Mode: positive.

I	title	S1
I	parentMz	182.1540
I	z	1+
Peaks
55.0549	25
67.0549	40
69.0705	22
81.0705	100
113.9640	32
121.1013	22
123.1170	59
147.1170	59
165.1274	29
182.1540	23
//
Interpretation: Composition C11H20NO+; not identified further. tR 4.7 min.
Peak assignments: 182.1540 precursor | 165.1274 C11H17O+ loss of NH3 | 147.1170 C11H15+ loss of H2O + NH3 | 123.1170 C9H15+ loss of C2H5NO | 121.1013 C9H13+ loss of C2H7NO | 81.0705 C6H9+ loss of C5H11NO | 69.0705 C5H9+ loss of C6H11NO | 67.0549 C5H7+ loss of C6H13NO | 55.0549 C4H7+ loss of C7H13NO

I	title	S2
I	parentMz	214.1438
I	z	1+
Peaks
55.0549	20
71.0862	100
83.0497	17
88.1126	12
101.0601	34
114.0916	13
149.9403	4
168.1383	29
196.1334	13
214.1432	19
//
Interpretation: Likely formula C11H19NO3 ([M+H]+, ion C11H20NO3+). tR 4.7 min.
Peak assignments: 214.1432 precursor | 196.1334 C11H18NO2+ loss of H2O | 168.1383 C10H18NO+ loss of CH2O2 | 114.0916 C6H12NO+ loss of C5H8O2 | 101.0601 C5H9O2+ loss of C6H11NO | 88.1126 C5H14N+ loss of C6H6O3 | 83.0497 C5H7O+ loss of C6H13NO2 | 71.0862 C5H11+ loss of C6H9NO3 | 55.0549 C4H7+ loss of C7H13NO3
Possible structures for C11H19NO3 [M+H]+ (probability): CCC(C)CNC(=O)CC=CCC(=O)O (in silico) (0.07) | CCCCCNC(=O)CC=CCC(=O)O (in silico) (0.04) | not listed (0.89)

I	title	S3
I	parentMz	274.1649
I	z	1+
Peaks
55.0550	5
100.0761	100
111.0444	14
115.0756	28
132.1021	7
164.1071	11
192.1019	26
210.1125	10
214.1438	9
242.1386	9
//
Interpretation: Composition C13H24NO5+; not identified further. Likely class: Fatty Acyls. tR 4.7 min.
Peak assignments: 242.1386 C12H20NO4+ loss of CH4O | 214.1438 C11H20NO3+ loss of C2H4O2 | 210.1125 C11H16NO3+ loss of C2H8O2 | 192.1019 C11H14NO2+ loss of C2H10O3 | 164.1071 C10H14NO+ loss of C3H10O4 | 132.1021 C6H14NO2+ loss of C7H10O3 | 115.0756 C6H11O2+ loss of C7H13NO3 | 111.0444 C6H7O2+ loss of C7H17NO3 | 100.0761 C5H10NO+ loss of C8H14O4 | 55.0550 C4H7+

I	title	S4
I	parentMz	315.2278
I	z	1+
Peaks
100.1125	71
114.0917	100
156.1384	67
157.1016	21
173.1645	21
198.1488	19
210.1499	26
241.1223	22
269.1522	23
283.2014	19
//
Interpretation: Likely formula C16H30N2O4 ([M+H]+, ion C16H31N2O4+). tR 4.7 min.
Peak assignments: 283.2014 C15H27N2O3+ loss of CH4O | 210.1499 C12H20NO2+ loss of C4H11NO2 | 198.1488 C11H20NO2+ loss of C5H11NO2 | 173.1645 C9H21N2O+ loss of C7H10O3 | 157.1016 C12H13+ loss of C4H18N2O4 | 156.1384 C9H18NO+ loss of C7H13NO3 | 114.0917 C6H12NO+ | 100.1125 C6H14N+

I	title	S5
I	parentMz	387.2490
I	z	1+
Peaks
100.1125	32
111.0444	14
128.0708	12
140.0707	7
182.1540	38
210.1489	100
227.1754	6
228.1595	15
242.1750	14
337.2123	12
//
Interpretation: Composition C19H35N2O6+; not identified further. tR 4.8 min.
Peak assignments: 337.2123 C18H29N2O4+ loss of CH6O2 | 242.1750 C13H24NO3+ loss of C6H11NO3 | 228.1595 C12H22NO3+ loss of C7H13NO3 | 227.1754 C12H23N2O2+ loss of C7H12O4 | 210.1489 C12H20NO2+ loss of C7H15NO4 | 182.1540 C11H20NO+ | 140.0707 C7H10NO2+ | 128.0708 C6H10NO2+ | 111.0444 C6H7O2+ | 100.1125 C6H14N+

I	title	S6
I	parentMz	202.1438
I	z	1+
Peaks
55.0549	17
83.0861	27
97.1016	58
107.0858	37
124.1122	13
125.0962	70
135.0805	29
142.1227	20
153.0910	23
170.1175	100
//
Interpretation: Likely formula C10H19NO3 ([M+H]+, ion C10H20NO3+). Likely class: Fatty Acyls. tR 4.8 min.
Peak assignments: 170.1175 C9H16NO2+ loss of CH4O | 153.0910 C9H13O2+ loss of CH7NO | 142.1227 C8H16NO+ loss of C2H4O2 | 135.0805 C9H11O+ loss of CH9NO2 | 125.0962 C8H13O+ loss of C2H7NO2 | 124.1122 C8H14N+ loss of C2H6O3 | 107.0858 C8H11+ loss of C2H9NO3 | 97.1016 C7H13+ loss of C3H7NO3 | 83.0861 C6H11+ loss of C4H9NO3 | 55.0549 C4H7+ loss of C6H13NO3
Possible structures for C10H19NO3 [M+H]+ (probability): methyl 9-amino-9-oxononanoate, COC(=O)CCCCCCCC(N)=O (0.42) | 10-amino-10-oxodecanoic acid, NC(=O)CCCCCCCCC(=O)O (0.03) | 8-amino-3,6-dimethyl-8-oxooctanoic acid, CC(CCC(C)CC(=O)O)CC(N)=O (0.03) | not listed (0.52)

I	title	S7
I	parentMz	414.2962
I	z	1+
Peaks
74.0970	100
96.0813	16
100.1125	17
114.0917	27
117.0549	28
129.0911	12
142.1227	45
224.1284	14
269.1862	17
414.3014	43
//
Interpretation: Best formula C21H39N3O5 as [M+H]+; not identified further. tR 4.9 min.
Peak assignments: 414.3014 precursor | 269.1862 C14H25N2O3+ loss of C7H15NO2 | 224.1284 C12H18NO3+ loss of C9H22N2O2 | 142.1227 C8H16NO+ | 129.0911 C7H13O2+ | 117.0549 C5H9O3+ | 114.0917 C6H12NO+ | 100.1125 C6H14N+ | 96.0813 C6H10N+ | 74.0970 C4H12N+

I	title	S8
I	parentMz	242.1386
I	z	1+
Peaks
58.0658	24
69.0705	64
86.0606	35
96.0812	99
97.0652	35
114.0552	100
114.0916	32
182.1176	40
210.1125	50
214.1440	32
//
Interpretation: Composition C12H20NO4+; not identified further. Likely class: Fatty Acyls. tR 4.9 min.
Peak assignments: 214.1440 C11H20NO3+ loss of CO | 210.1125 C11H16NO3+ loss of CH4O | 182.1176 C10H16NO2+ loss of C2H4O2 | 114.0916 C6H12NO+ loss of C6H8O3 | 114.0552 C5H8NO2+ loss of C7H12O2 | 97.0652 C6H9O+ loss of C6H11NO3 | 96.0812 C6H10N+ loss of C6H10O4 | 86.0606 C4H8NO+ loss of C8H12O3 | 69.0705 C5H9+ loss of C7H11NO4 | 58.0658 C3H8N+ loss of C9H12O4

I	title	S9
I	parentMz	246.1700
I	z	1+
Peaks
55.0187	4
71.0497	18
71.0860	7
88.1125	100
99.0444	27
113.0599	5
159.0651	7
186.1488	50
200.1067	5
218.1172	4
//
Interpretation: Composition C12H24NO4+; not identified further. tR 4.9 min.
Peak assignments: 186.1488 C10H20NO2+ loss of C2H4O2 | 159.0651 C7H11O4+ loss of C5H13N | 113.0599 C6H9O2+ loss of C6H15NO2 | 99.0444 C5H7O2+ loss of C7H17NO2 | 88.1125 C5H14N+ loss of C7H10O4 | 71.0860 C5H11+ loss of C7H13NO4 | 71.0497 C4H7O+ loss of C8H17NO3 | 55.0187 C3H3O+ loss of C9H21NO3

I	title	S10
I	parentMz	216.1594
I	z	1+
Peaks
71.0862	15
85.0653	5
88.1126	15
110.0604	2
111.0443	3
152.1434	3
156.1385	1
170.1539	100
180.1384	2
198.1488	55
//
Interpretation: Likely formula C11H21NO3 ([M+H]+, ion C11H22NO3+). tR 4.9 min.
Peak assignments: 198.1488 C11H20NO2+ loss of H2O | 170.1539 C10H20NO+ loss of CH2O2 | 88.1126 C5H14N+ loss of C6H8O3 | 85.0653 C5H9O+ loss of C6H13NO2 | 71.0862 C5H11+ loss of C6H11NO3
Possible structures for C11H21NO3 [M+H]+ (probability): 6-oxo-6-(pentylamino)hexanoic acid, CCCCCNC(=O)CCCCC(=O)O (0.39) | 6-(3-methylbutylamino)-6-oxohexanoic acid, CC(C)CCNC(=O)CCCCC(=O)O (0.19) | 6-(2-methylbutylamino)-6-oxohexanoic acid, CCC(C)CNC(=O)CCCCC(=O)O (0.09) | not listed (0.33)

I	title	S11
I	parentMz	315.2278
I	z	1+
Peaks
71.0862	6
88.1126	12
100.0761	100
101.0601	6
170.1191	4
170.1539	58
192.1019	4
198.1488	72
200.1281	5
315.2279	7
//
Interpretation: Likely formula C16H30N2O4 ([M+H]+, ion C16H31N2O4+). tR 5.0 min.
Peak assignments: 315.2279 precursor | 200.1281 C10H18NO3+ loss of C6H13NO | 198.1488 C11H20NO2+ loss of C5H11NO2 | 170.1539 C10H20NO+ loss of C6H11NO3 | 101.0601 C5H9O2+ | 100.0761 C5H10NO+ | 88.1126 C5H14N+ | 71.0862 C5H11+
Possible structures for C16H30N2O4 [M+H]+ (probability): CCCCCNC(=O)CCCCC(=O)NCCCCC(=O)O (in silico) (0.11) | not listed (0.89)

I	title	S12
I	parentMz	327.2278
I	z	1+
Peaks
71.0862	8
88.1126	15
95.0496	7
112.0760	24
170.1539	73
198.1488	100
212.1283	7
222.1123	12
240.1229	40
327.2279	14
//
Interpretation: Composition C17H31N2O4+; not identified further. tR 5.1 min.
Peak assignments: 327.2279 precursor | 240.1229 C12H18NO4+ loss of C5H13N | 212.1283 C11H18NO3+ loss of C6H13NO | 198.1488 C11H20NO2+ loss of C6H11NO2 | 170.1539 C10H20NO+ loss of C7H11NO3 | 112.0760 C6H10NO+ | 95.0496 C6H7O+ | 88.1126 C5H14N+ | 71.0862 C5H11+

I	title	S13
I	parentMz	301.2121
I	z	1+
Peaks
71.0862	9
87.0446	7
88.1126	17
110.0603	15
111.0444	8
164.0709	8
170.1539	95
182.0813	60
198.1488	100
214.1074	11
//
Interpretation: Likely formula C15H28N2O4 ([M+H]+, ion C15H29N2O4+). Likely class: Carboxylic acids and derivatives. tR 5.2 min.
Peak assignments: 214.1074 C10H16NO4+ loss of C5H13N | 198.1488 C11H20NO2+ loss of C4H9NO2 | 170.1539 C10H20NO+ loss of C5H9NO3 | 164.0709 C9H10NO2+ loss of C6H19NO2 | 111.0444 C6H7O2+ loss of C9H22N2O2 | 110.0603 C6H8NO+ loss of C9H21NO3 | 88.1126 C5H14N+ | 87.0446 C4H7O2+ | 71.0862 C5H11+

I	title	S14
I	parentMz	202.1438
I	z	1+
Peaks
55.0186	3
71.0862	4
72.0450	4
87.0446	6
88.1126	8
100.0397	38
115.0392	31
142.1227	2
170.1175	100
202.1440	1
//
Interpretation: Likely formula C10H19NO3 ([M+H]+, ion C10H20NO3+). tR 5.2 min.
Peak assignments: 202.1440 precursor | 170.1175 C9H16NO2+ loss of CH4O | 115.0392 C5H7O3+ loss of C5H13N | 100.0397 C4H6NO2+ loss of C6H14O | 88.1126 C5H14N+ loss of C5H6O3 | 87.0446 C4H7O2+ loss of C6H13NO | 71.0862 C5H11+ loss of C5H9NO3
Possible structures for C10H19NO3 [M+H]+ (probability): methyl 4-(3-methylbutylamino)-4-oxobutanoate, COC(=O)CCC(=O)NCCC(C)C (0.14) | methyl 4-oxo-4-(pentylamino)butanoate, CCCCCNC(=O)CCC(=O)OC (0.12) | not listed (0.74)

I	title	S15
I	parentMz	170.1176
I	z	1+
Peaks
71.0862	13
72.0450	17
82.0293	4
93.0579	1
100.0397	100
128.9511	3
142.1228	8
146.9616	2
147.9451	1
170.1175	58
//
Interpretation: Composition C9H16NO2+; not identified further. May be an in-source fragment. tR 5.3 min.
Peak assignments: 170.1175 precursor | 142.1228 C8H16NO+ loss of CO | 100.0397 C4H6NO2+ loss of C5H10 | 72.0450 C3H6NO+ loss of C6H10O | 71.0862 C5H11+ loss of C4H5NO2

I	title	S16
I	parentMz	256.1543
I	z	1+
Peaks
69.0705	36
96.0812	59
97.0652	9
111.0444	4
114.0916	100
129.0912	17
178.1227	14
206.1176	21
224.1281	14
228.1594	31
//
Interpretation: Composition C13H22NO4+; not identified further. tR 5.4 min.
Peak assignments: 228.1594 C12H22NO3+ loss of CO | 224.1281 C12H18NO3+ loss of CH4O | 206.1176 C12H16NO2+ loss of CH6O2 | 178.1227 C11H16NO+ loss of C2H6O3 | 129.0912 C7H13O2+ loss of C6H9NO2 | 114.0916 C6H12NO+ loss of C7H10O3 | 111.0444 C6H7O2+ loss of C7H15NO2 | 97.0652 C6H9O+ loss of C7H13NO3 | 96.0812 C6H10N+ loss of C7H12O4 | 69.0705 C5H9+ loss of C8H13NO4

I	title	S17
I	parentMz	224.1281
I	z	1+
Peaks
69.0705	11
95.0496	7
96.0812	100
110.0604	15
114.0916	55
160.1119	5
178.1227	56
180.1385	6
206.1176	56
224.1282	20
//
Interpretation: Composition C12H18NO3+; not identified further. tR 5.4 min.
Peak assignments: 224.1282 precursor | 206.1176 C12H16NO2+ loss of H2O | 180.1385 C11H18NO+ loss of CO2 | 178.1227 C11H16NO+ loss of CH2O2 | 160.1119 C11H14N+ loss of CH2O2 + H2O | 114.0916 C6H12NO+ loss of C6H6O2 | 110.0604 C6H8NO+ loss of C6H10O2 | 96.0812 C6H10N+ loss of C6H8O3 | 95.0496 C6H7O+ loss of C6H11NO2 | 69.0705 C5H9+ loss of C7H9NO3

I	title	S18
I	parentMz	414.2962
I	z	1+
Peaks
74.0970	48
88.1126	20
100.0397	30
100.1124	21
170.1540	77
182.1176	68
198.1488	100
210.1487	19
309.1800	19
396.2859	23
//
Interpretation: Likely formula C21H39N3O5 ([M+H]+, ion C21H40N3O5+). Likely class: Fatty Acyls. tR 5.4 min.
Peak assignments: 396.2859 C21H38N3O4+ loss of H2O | 210.1487 C12H20NO2+ | 198.1488 C11H20NO2+ | 182.1176 C10H16NO2+ | 170.1540 C10H20NO+ | 100.1124 C6H14N+ | 100.0397 C4H6NO2+ | 88.1126 C5H14N+ | 74.0970 C4H12N+

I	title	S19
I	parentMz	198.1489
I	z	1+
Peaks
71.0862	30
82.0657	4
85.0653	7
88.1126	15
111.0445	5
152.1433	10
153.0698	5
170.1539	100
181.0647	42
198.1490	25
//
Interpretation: Composition C11H20NO2+; not identified further. tR 5.5 min.
Peak assignments: 198.1490 precursor | 170.1539 C10H20NO+ loss of CO | 152.1433 C10H18N+ loss of CH2O2 | 111.0445 C6H7O2+ loss of C5H13N | 88.1126 C5H14N+ loss of C6H6O2 | 85.0653 C5H9O+ loss of C6H11NO | 82.0657 C5H8N+ loss of C6H12O2 | 71.0862 C5H11+ loss of C6H9NO2
Possible structures for C11H21NO3 [M+H-H2O]+ (probability): 6-oxo-6-(pentylamino)hexanoic acid, CCCCCNC(=O)CCCCC(=O)O (0.29) | 6-(2-methylbutylamino)-6-oxohexanoic acid, CCC(C)CNC(=O)CCCCC(=O)O (0.08) | not listed (0.63)

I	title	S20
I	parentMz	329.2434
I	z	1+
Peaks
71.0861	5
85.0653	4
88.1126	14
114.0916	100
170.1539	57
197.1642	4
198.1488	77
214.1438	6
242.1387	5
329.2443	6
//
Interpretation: Likely formula C17H32N2O4 ([M+H]+, ion C17H33N2O4+). Likely class: Fatty Acyls. tR 5.5 min.
Peak assignments: 329.2443 precursor | 242.1387 C12H20NO4+ loss of C5H13N | 214.1438 C11H20NO3+ loss of C6H13NO | 198.1488 C11H20NO2+ loss of C6H13NO2 | 170.1539 C10H20NO+ loss of C7H13NO3 | 114.0916 C6H12NO+ | 88.1126 C5H14N+ | 85.0653 C5H9O+ | 71.0861 C5H11+
Possible structures for C17H32N2O4 [M+H]+ (probability): CCCCCNC(=O)CCCCC(=O)NCCCCCC(=O)O (in silico) (0.21) | not listed (0.79)

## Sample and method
Source given for the study: environmental samples
MS platform: Q Exactive
Study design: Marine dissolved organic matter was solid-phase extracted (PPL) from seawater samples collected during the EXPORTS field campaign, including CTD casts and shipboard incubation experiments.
Setting: shipboard incubation experiment
Material: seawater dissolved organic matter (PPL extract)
Method: LC-MS/MS positive mode, Q Exactive
Data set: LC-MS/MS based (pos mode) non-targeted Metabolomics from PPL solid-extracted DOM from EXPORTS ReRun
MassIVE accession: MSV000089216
